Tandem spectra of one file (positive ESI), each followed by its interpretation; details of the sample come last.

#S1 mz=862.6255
264.268 100 = C18H34N+, 520.511 78 = C34H66NO2+, 521.511 33, 502.499 23 = C34H64NO+, 844.617 19 = C46H86NO12+ (H2O lost), 265.271 12, 845.618 10 = C46H87NO12+•, 522.517 10, 252.266 9 = C17H34N+, 282.277 9 = C18H36NO+, 256.265 7, 503.496 6, 490.493 5, 523.543 4, 459.254 3, 846.639 3
-> Hex2Cer 18:1;O2/16:0, C46H87NO13, [M+H]+ (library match). Double-bond positions are not determined. Class: dihexosylceramide. Eluted at 10.6 min.

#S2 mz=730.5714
184.074 100, 339.288 15 = C21H39O3+, 337.276 5, 340.292 5, 392.289 3
-> Ion formula C41H81NO7P+; adduct and structure open. Class: Glycerophospholipids. Eluted at 10.8 min.

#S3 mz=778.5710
184.075 100 = C12H10NO+, 385.271 27, 387.290 15 = C25H39O3+, 361.274 14 = C23H37O3+, 389.302 12 = C25H41O3+, 392.287 9, 185.076 9, 146.984 8 = C4H4O4P+, 386.281 6, 186.082 6, 635.549 5 = C40H76O3P+ (C5H5NO4 lost), 307.303 5, 775.641 5, 95.088 5, 776.646 5, 149.135 4, 203.176 4, 774.630 4, 135.122 4, 131.086 3, 637.549 3, 639.568 3
-> C45H81NO7P+; most likely C45H80NO7P as [M+H]+. No structure assigned. Class: Glycerophospholipids. Eluted at 9.2 min.

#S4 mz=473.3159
305.130 100 = C17H22O3P+ (C12H24 lost), 361.193 95 = C21H30O3P+ (C8H16 lost), 249.067 70 = C13H14O3P+, 417.252 21 = C25H38O3P+ (C4H8 lost), 306.136 20, 362.191 18, 173.036 9 = C7H10O3P+, 147.118 7, 307.135 7, 112.089 5, 304.782 5, 175.151 4, 308.139 4, 470.310 4, 181.048 4, 250.106 4, 220.175 4, 113.071 4, 159.121 3, 305.202 3, 418.254 3, 429.074 3
-> C29H46O3P+; most likely C29H45O3P as [M+H]+. No structure assigned. Class: Benzene and substituted derivatives. Eluted at 9.8 min.
Possible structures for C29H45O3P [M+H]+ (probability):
- CC(C)(C)c1ccc(OP(C)(=O)Oc2ccc(C(C)(C)C)cc2C(C)(C)C)c(C(C)(C)C)c1: 25%
- bis(2,4-ditert-butylphenyl) methyl phosphite, COP(Oc1ccc(C(C)(C)C)cc1C(C)(C)C)Oc1ccc(C(C)(C)C)cc1C(C)(C)C: 14%
- Cc1cc(C(C)(C)C)c(OP(O)Oc2ccc(C(C)(C)C)cc2C(C)(C)C)c(C(C)(C)C)c1: 11%
- none of these: 50%

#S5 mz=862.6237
264.268 100 = C18H34N+, 520.507 71 = C34H66NO2+, 521.509 20, 282.278 13 = C18H36NO+, 502.493 13, 845.633 9, 504.510 8, 490.498 8 = C33H64NO+, 123.123 7, 444.327 7, 239.249 6, 252.279 6, 265.269 6, 729.493 6, 540.202 5, 503.488 5, 606.421 5, 520.593 5, 149.133 5, 203.181 5, 801.531 4, 683.532 4
-> [M+H]+ of C46H87NO13. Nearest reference: Hex2Cer 18:1;O2/16:0; the fit is partial. Class: dihexosylceramide. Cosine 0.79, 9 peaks. Eluted at 10.6 min.

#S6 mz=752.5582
361.272 100 = C23H37O3+, 184.075 78 = C12H10NO+, 387.289 29 = C25H39O3+, 362.276 19, 613.555 13 = C41H73O3+ (C2H6NO4P lost), 392.296 12 = C27H38NO+, 185.076 11, 363.282 11, 337.275 10, 388.291 10, 269.228 9, 364.259 9 = C18H39NO4P+, 203.180 8 = C15H23+, 390.275 8, 307.300 7 = C21H39O+, 609.528 6, 133.104 6, 135.119 6, 750.533 6, 119.087 6, 610.521 6 = C40H68NO3+ (C3H11O4P lost), 611.526 6
-> Ion formula C43H79NO7P+; adduct and structure open. Class: Glycerophospholipids. Eluted at 9.3 min.

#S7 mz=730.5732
184.074 100 = C12H10NO+, 339.289 40 = C21H39O3+, 337.273 12 = C21H37O3+, 589.553 9 = C39H73O3+ (C2H8NO4P lost), 340.293 9, 392.290 8 = C20H43NO4P+, 185.075 6, 363.287 6 = C23H39O3+, 668.484 6, 543.490 4 = C33H68O3P+ (C8H13NO4 lost), 338.276 4, 544.503 4, 307.311 3
-> Ion formula C41H81NO7P+; adduct and structure open. Class: Glycerophospholipids. Eluted at 9.2 min.

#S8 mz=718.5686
184.074 100 = C5H15NO4P+, 264.268 29 = C18H34N+, 577.525 16, 185.076 13, 518.492 12 = C34H64NO2+, 718.565 8 = C40H81NO7P+ (precursor), 265.271 8, 272.260 7 = C16H34NO2+, 506.500 7, 184.108 5 = C6H19NO3P+, 578.524 5 = C33H73NO4P+ (C7H8O3 lost), 698.566 5, 119.108 5, 299.124 4 = C11H24O7P+, 339.293 4, 536.515 4 = C38H66N+ (C2H15O7P lost), 252.270 4 = C17H34N+, 537.503 4 = C38H65O+ (C2H16NO6P lost), 125.002 4, 113.101 4, 135.119 4, 247.199 4
-> ether phosphatidylcholine; PC O-32:1; C40H80NO7P; [M+H]+. Sum composition; the individual chains are not resolved. Eluted at 10.8 min.

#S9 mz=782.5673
184.074 100, 782.564 36 = C42H82NNaO8P+ (precursor), 599.500 18, 723.493 16 = C39H73NaO8P+ (C3H9N lost), 146.984 12 = C4H4O4P+, 577.514 9, 600.507 8, 724.496 8, 361.274 5 = C23H37O3+, 185.079 4, 725.489 3
-> Ion formula C42H82NNaO8P+; adduct and structure open. Eluted at 10.4 min.

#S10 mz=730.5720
184.075 100 = C12H10NO+, 339.288 40 = C21H39O3+, 337.272 15 = C21H37O3+, 589.554 7 = C39H73O3+ (C2H8NO4P lost), 392.291 6, 340.292 6, 390.276 4, 307.307 4, 308.297 3, 185.080 3
-> Ion formula C41H81NO7P+; adduct and structure open. Class: Glycerophospholipids. Eluted at 8.7 min.

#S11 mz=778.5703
184.074 100, 361.275 17 = C23H37O3+, 387.287 16 = C25H39O3+, 389.304 15 = C25H41O3+, 385.270 13, 392.288 11 = C24H40O4+•, 185.077 8, 388.292 8, 386.278 6 = C21H41NO3P+, 390.304 6, 146.981 5, 186.078 5, 723.484 5, 307.296 3, 95.090 3, 599.501 3, 721.475 3, 639.569 3
-> C45H81NO7P+; most likely C45H80NO7P as [M+H]+. No structure assigned. Eluted at 9.4 min.

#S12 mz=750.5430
184.074 100, 361.271 27 = C23H37O3+, 185.078 16, 606.551 13, 362.276 9, 389.302 9 = C25H41O3+, 605.545 9, 387.285 8 = C25H39O3+, 186.078 7, 607.554 6, 390.276 4, 392.289 4 = C20H43NO4P+, 203.179 4 = C15H23+, 747.606 4, 364.258 3, 746.598 3, 93.072 3
-> Ion formula C43H77NO7P+; adduct and structure open. Class: Glycerophospholipids. Eluted at 10.0 min.

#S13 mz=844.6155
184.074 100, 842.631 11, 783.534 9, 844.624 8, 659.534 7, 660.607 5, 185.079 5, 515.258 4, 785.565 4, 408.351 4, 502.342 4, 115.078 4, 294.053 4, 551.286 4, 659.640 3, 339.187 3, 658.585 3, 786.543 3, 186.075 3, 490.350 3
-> Lipid: PC O-42:8 (C50H86NO7P, [M+H]+). Eluted at 9.3 min.

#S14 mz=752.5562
184.074 100, 361.275 96, 392.293 27, 362.276 24, 185.076 13, 611.542 12 = C41H71O3+ (C2H8NO4P lost), 203.181 11, 307.299 11 = C21H39O+, 613.559 11, 269.225 11 = C20H29+, 337.274 11 = C21H37O3+, 612.534 9 = C40H70NO3+ (C3H9O4P lost), 387.282 9, 363.283 8, 364.265 6 = C25H34NO+, 607.550 5, 609.526 5 = C41H69O3+ (C2H10NO4P lost), 666.479 5 = C38H69NO6P+ (C5H10O lost), 121.104 4, 287.236 4 = C20H31O+, 91.060 4, 308.300 4
-> Ion formula C43H79NO7P+; adduct and structure open. Eluted at 9.0 min.

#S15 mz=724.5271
184.074 100 = C12H10NO+, 361.272 88 = C23H37O3+, 364.259 25 = C18H39NO4P+, 185.078 22, 362.277 22, 279.266 17 = C19H35O+, 337.275 12 = C21H37O3+, 149.134 11, 542.489 11, 583.508 10 = C39H67O3+ (C2H8NO4P lost), 119.086 10 = C9H11+, 203.178 10 = C15H23+, 266.283 9 = C18H36N+, 129.061 8, 363.285 8, 117.074 7, 330.275 7, 157.102 5 = C12H13+, 189.129 5, 339.289 5 = C21H39O3+, 666.483 5 = C38H69NO6P+ (C3H6O lost), 121.102 5 = C9H13+
-> Ion formula C41H75NO7P+; adduct and structure open. Class: Glycerophospholipids. Eluted at 9.9 min.

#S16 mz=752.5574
361.271 100 = C23H37O3+, 184.075 78 = C12H10NO+, 362.275 34, 387.289 27 = C25H39O3+, 392.289 21 = C20H43NO4P+, 307.295 15, 388.287 14, 390.274 14 = C20H41NO4P+, 613.550 12, 339.287 11 = C21H39O3+, 610.528 11 = C37H73NO3P+ (C6H6O4 lost), 203.183 11, 185.079 10, 363.297 9, 93.074 9, 611.532 9, 95.089 9, 337.270 9 = C21H37O3+, 107.090 8, 269.229 8, 204.180 7, 164.015 7
-> Ion formula C43H79NO7P+; adduct and structure open. Eluted at 9.4 min.

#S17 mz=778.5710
184.074 100 = C5H15NO4P+, 385.272 30, 387.285 17, 392.294 15, 389.301 13 = C25H41O3+, 361.275 9 = C23H37O3+, 185.077 9, 388.289 8, 307.297 7 = C21H39O+, 146.981 7, 164.009 6, 386.279 6 = C21H41NO3P+, 775.637 5, 723.477 5, 119.094 4, 775.533 4, 577.511 3, 135.122 3
-> Ion formula C45H81NO7P+; adduct and structure open. Class: Glycerophospholipids. Eluted at 9.5 min.

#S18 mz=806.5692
184.074 100 = C12H10NO+, 146.985 13 = C4H4O4P+, 806.562 10 = C46H81NO8P+ (precursor), 749.513 9 = C43H74O8P+ (C3H7N lost), 625.516 8, 337.269 7, 603.535 4 = C39H71O4+, 747.496 4, 185.076 4, 264.261 4, 623.503 3, 626.517 3
-> C46H81NO8P+; most likely C46H80NO8P as [M+H]+. No structure assigned. Class: Glycerophospholipids. Eluted at 8.9 min.

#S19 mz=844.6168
184.075 100 = C12H10NO+, 844.615 13 = C50H87NO7P+ (precursor), 783.530 13, 842.656 10, 785.529 6, 656.558 6 = C42H74NO4+ (C8H13O3P lost), 122.102 5, 842.617 5, 787.566 4 = C47H80O7P+ (C3H7N lost), 253.831 4, 184.140 3, 504.475 3, 657.575 3, 842.715 3, 840.596 3, 586.460 3
-> ether phosphatidylcholine; PC O-42:8; C50H86NO7P; [M+H]+. Only the total of carbons and double bonds is known. Eluted at 9.4 min.

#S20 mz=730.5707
184.074 100, 339.287 35 = C21H39O3+, 337.272 20 = C21H37O3+, 340.291 12, 392.293 10, 338.273 7, 543.494 6, 589.559 5, 294.314 4 = C20H40N+, 363.288 4 = C23H39O3+, 668.481 3, 185.079 3, 727.562 3, 667.479 3
-> Ion formula C41H81NO7P+; adduct and structure open. Class: Glycerophospholipids. Eluted at 9.2 min.

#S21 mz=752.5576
361.273 100 = C23H37O3+, 184.074 80, 389.308 30 = C28H39N+•, 146.984 27 = C4H4O4P+, 697.469 27, 362.276 26, 387.292 25 = C28H37N+•, 392.289 15 = C20H43NO4P+, 573.479 15, 364.262 12, 307.302 11, 607.555 10, 363.290 10 = C23H39O3+, 271.249 10, 752.566 9, 185.082 8, 339.293 8, 390.275 8 = C20H41NO4P+, 551.496 8, 709.515 8 = C41H74O7P+ (C2H5N lost), 613.539 7, 203.175 7
-> Ion formula C43H79NO7P+; adduct and structure open. Class: Glycerophospholipids. Eluted at 10.2 min.

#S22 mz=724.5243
184.073 100 = C5H15NO4P+, 361.275 68 = C23H37O3+, 185.076 35, 339.288 33 = C21H39O3+, 363.289 20 = C23H39O3+, 279.266 19 = C19H35O+, 146.983 16 = C4H4O4P+, 362.276 15, 337.286 13, 583.514 12, 165.132 11, 203.175 11, 269.228 10, 562.532 10, 163.152 10, 280.272 10, 669.451 10, 664.479 10, 364.266 10, 135.116 10 = C10H15+, 722.609 10, 135.084 9
-> Ion formula C41H75NO7P+; adduct and structure open. Class: Glycerophospholipids. Eluted at 10.4 min.

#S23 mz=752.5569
184.074 100 = C12H10NO+, 361.274 64 = C23H37O3+, 362.277 23, 392.290 22 = C20H43NO4P+, 613.553 20 = C41H73O3+ (C2H6NO4P lost), 307.297 17 = C21H39O+, 337.273 13 = C21H37O3+, 611.542 11 = C41H71O3+ (C2H8NO4P lost), 186.079 11, 363.293 10 = C26H37N+•, 203.182 9, 185.077 8, 393.295 6, 269.226 6 = C20H29+, 330.279 6 = C22H36NO+, 387.289 6 = C25H39O3+, 294.317 6, 339.304 6 = C25H39+, 752.557 5 = C43H79NO7P+ (precursor), 573.484 5 = C37H65O4+ (C6H14NO3P lost), 364.281 5, 131.086 5 = C10H11+
-> Ion formula C43H79NO7P+; adduct and structure open. Eluted at 9.0 min.

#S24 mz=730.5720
184.074 100, 339.289 28 = C21H39O3+, 337.273 14 = C21H37O3+, 340.291 6, 392.289 6 = C20H43NO4P+, 307.302 6, 590.557 4
-> Ion formula C41H81NO7P+; adduct and structure open. Class: Glycerophospholipids. Eluted at 8.7 min.

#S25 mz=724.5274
184.074 100 = C5H15NO4P+, 361.272 81 = C23H37O3+, 542.491 44 = C36H64NO2+ (C5H11O5P lost), 666.481 39 = C38H69NO6P+ (C3H6O lost), 362.277 20, 364.262 20, 543.492 18, 185.076 18, 667.486 15, 279.267 14 = C19H35O+, 337.274 12 = C21H37O3+, 266.283 11 = C18H36N+, 146.983 10 = C4H4O4P+, 203.179 9 = C15H23+, 583.510 8 = C39H67O3+ (C2H8NO4P lost), 363.285 7, 133.103 6, 269.226 6 = C20H29+, 365.259 6, 91.059 5, 107.089 5, 339.288 5 = C21H39O3+
-> Ion formula C41H75NO7P+; adduct and structure open. Class: Glycerophospholipids. Eluted at 9.3 min.

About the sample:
Source: Homo sapiens
Mass spectrometer: maXis
Clinical group: cystic fibrosis
Material: sputum
Extract: ethyl acetate and methanol
Method: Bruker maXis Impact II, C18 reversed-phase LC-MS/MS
Dataset: Longitudinal CF Sputum Samples
Accession: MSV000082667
